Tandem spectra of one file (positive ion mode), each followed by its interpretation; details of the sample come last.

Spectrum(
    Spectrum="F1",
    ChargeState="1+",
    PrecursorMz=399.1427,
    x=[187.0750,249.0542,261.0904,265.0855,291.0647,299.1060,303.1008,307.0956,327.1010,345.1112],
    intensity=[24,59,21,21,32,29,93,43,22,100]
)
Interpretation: Assigned ions: 345.1112 C22H17O4+, 307.0956 C19H15O4+, 303.1008 C20H15O3+, 299.1060 C21H15O2+, 249.0542 C16H9O3+, 187.0750 C12H11O2+. Ion C22H23O7+, likely [M+H]+ of C22H22O7; structure open. Confidence 0.93. It comes off at 3.6 min.

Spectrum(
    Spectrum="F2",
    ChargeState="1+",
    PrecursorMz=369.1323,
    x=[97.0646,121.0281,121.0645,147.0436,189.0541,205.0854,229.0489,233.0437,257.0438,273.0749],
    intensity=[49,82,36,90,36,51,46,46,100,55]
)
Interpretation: Peaks explained: 257.0438 C14H9O5+, 147.0436 C9H7O2+, 121.0281 C7H5O2+. Ion C21H21O6+, likely [M+H]+ of C21H20O6; structure open. Confidence 0.93. It comes off at 4.1 min.

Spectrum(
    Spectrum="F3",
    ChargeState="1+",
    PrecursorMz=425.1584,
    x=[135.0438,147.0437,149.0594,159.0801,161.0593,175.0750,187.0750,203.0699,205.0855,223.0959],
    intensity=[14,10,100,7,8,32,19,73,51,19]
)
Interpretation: Peaks explained: 223.0959 C12H15O4+, 205.0855 C12H13O3+, 203.0699 C12H11O3+, 187.0750 C12H11O2+, 175.0750 C11H11O2+, 149.0594 C9H9O2+. Composition C24H25O7+; not identified further. Confidence 0.95. It comes off at 4.2 min.

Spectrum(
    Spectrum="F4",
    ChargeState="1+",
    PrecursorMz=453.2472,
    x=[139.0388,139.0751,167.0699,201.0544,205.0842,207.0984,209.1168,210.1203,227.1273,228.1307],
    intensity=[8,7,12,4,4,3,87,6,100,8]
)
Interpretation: Fragment formulas: 227.1273 C12H19O4+, 209.1168 C12H17O3+, 167.0699 C9H11O3+, 139.0751 C8H11O2+, 139.0388 C7H7O3+. Composition C24H37O8+; not identified further. Confidence 0.99. It comes off at 3.6 min.

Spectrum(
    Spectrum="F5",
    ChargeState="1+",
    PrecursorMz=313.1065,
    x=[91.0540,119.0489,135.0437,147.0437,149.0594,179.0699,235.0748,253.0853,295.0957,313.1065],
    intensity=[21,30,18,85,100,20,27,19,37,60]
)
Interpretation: Main product ions: 295.0957 C18H15O4+, 149.0594 C9H9O2+, 147.0437 C9H7O2+. Composition C18H17O5+; not identified further. Confidence 1.00. It comes off at 4.1 min.

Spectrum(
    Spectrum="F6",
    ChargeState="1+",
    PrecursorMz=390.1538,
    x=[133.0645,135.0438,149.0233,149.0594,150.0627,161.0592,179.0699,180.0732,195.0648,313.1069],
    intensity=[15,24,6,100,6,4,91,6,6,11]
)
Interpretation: Fragments: 179.0699 C10H11O3+, 149.0594 C9H9O2+, 135.0438 C8H7O2+. Composition C20H24NO7+; not identified further. Confidence 1.00. It comes off at 4.1 min.

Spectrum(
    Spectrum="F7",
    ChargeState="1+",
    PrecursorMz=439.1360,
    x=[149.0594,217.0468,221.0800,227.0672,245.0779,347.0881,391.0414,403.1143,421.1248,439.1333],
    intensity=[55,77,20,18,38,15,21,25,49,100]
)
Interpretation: Ion C22H24NaO8+, likely [M+Na]+ of C22H24O8; structure open. Confidence 0.92. It comes off at 3.7 min.

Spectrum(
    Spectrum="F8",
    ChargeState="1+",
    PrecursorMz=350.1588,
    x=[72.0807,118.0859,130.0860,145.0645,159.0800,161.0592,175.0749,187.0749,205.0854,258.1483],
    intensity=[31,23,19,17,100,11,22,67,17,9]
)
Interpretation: Fragment formulas: 187.0749 C12H11O2+, 159.0800 C11H11O+, 118.0859 C5H12NO2+, 72.0807 C4H10N+. Ion C18H24NO6+, likely [M+H]+ of C18H23NO6; structure open. Likely class: Carboxylic acids and derivatives. Confidence 0.85. It comes off at 4.1 min.

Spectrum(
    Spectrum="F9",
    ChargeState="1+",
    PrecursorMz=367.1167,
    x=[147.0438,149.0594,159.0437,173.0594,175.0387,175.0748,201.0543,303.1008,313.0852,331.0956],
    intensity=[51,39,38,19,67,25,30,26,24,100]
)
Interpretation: Assigned ions: 331.0956 C21H15O4+, 175.0387 C10H7O3+. Composition C21H19O6+; not identified further. Confidence 1.00. It comes off at 3.8 min.

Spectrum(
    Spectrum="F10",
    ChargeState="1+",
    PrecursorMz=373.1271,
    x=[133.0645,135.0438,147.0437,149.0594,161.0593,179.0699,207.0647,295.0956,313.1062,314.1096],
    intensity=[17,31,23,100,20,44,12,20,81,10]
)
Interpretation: Ion formula probably C20H21O7+. Confidence 0.77. It comes off at 4.1 min.

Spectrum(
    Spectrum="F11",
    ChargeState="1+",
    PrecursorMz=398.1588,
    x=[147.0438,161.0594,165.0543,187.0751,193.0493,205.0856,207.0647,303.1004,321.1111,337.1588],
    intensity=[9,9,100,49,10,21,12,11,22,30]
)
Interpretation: Fragments: 187.0751 C12H11O2+, 165.0543 C9H9O3+. Ion C22H24NO6+, likely [M+NH4]+ of C22H20O6; structure open. Confidence 0.97. It comes off at 4.0 min.

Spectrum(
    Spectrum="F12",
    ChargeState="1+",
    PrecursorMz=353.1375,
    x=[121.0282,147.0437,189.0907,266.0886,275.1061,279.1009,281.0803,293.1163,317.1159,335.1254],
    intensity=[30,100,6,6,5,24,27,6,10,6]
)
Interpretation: Peaks explained: 281.0803 C17H13O4+, 279.1009 C18H15O3+, 147.0437 C9H7O2+, 121.0282 C7H5O2+. Composition C21H21O5+; not identified further. Confidence 1.00. It comes off at 3.5 min.

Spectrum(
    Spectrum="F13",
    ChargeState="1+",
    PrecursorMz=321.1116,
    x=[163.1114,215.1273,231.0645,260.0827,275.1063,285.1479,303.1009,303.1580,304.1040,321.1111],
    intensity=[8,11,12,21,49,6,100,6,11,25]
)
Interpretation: Peaks explained: 303.1009 C20H15O3+, 275.1063 C19H15O2+, 231.0645 C13H11O4+. Composition C20H17O4+; not identified further. Confidence 1.00. It comes off at 3.9 min.

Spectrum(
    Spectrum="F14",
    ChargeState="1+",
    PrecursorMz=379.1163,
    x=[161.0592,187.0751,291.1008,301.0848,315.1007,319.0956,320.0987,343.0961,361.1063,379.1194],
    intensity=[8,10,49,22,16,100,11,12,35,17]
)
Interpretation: Fragment formulas: 361.1063 C22H17O5+, 319.0956 C20H15O4+, 291.1008 C19H15O3+. Composition C22H19O6+; not identified further. Confidence 1.00. It comes off at 4.2 min.

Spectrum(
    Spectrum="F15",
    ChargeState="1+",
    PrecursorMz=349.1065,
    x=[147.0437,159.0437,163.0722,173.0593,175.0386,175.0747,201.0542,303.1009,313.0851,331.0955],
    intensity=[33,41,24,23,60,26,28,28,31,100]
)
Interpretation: Fragments: 331.0955 C21H15O4+, 175.0386 C10H7O3+, 159.0437 C10H7O2+. Composition C21H17O5+; not identified further. Confidence 1.00. It comes off at 3.8 min.

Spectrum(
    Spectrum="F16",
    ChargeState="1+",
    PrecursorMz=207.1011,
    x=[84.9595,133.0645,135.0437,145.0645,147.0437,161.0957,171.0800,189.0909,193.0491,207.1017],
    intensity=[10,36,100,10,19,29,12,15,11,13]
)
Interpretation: Fragment formulas: 189.0909 C12H13O2+, 171.0800 C12H11O+, 161.0957 C11H13O+, 147.0437 C9H7O2+, 135.0437 C8H7O2+, 133.0645 C9H9O+. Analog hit: 8-hydroxy-3-[(2S)-2-hydroxypropyl]-6-methoxyisochromen-1-one | COc1cc(O)c2c(=O)oc(CC(C)O)cc2c1 | [M+H]+ | delta -43.9898 | -CO2. Ion C12H15O3+, neutral C12H14O3. The link is tentative. It comes off at 4.2 min.

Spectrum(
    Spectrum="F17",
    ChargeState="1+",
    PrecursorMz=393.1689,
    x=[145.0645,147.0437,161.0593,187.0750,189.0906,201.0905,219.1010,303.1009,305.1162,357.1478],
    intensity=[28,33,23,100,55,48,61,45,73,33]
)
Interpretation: Ion formula probably C24H25O5+. Confidence 0.78. It comes off at 3.8 min.

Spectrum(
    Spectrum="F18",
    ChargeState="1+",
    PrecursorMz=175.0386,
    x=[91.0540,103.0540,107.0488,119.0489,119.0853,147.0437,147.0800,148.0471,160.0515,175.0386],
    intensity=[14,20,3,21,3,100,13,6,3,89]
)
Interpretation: Fragment formulas: 147.0437 C9H7O2+, 119.0489 C8H7O+, 103.0540 C8H7+, 91.0540 C7H7+. Composition C10H7O3+; not identified further. Confidence 1.00. It comes off at 3.8 min.

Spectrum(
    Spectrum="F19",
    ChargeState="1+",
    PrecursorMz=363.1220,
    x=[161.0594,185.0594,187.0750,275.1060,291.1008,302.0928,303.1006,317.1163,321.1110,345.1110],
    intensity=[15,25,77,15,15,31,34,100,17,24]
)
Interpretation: Fragments: 317.1163 C21H17O3+, 187.0750 C12H11O2+. Composition C22H19O5+; not identified further. Confidence 1.00. It comes off at 4.0 min.

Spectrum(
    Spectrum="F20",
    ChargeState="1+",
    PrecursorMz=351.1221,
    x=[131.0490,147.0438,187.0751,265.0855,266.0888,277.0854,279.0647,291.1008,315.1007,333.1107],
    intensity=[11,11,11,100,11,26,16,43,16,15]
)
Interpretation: Peaks explained: 291.1008 C19H15O3+, 265.0855 C17H13O3+. Composition C21H19O5+; not identified further. Confidence 1.00. It comes off at 3.9 min.

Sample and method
Organism: Alternaria
Acquired on: Q Exactive
Preparation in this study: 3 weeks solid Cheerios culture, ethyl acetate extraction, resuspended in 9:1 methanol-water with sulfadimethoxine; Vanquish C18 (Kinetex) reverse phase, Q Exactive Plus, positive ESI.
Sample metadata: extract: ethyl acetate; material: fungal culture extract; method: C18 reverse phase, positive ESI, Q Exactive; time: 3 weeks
Project: Chemical and Genetic Fungal Diversity
Keywords: LCMS, ALTERNARIA
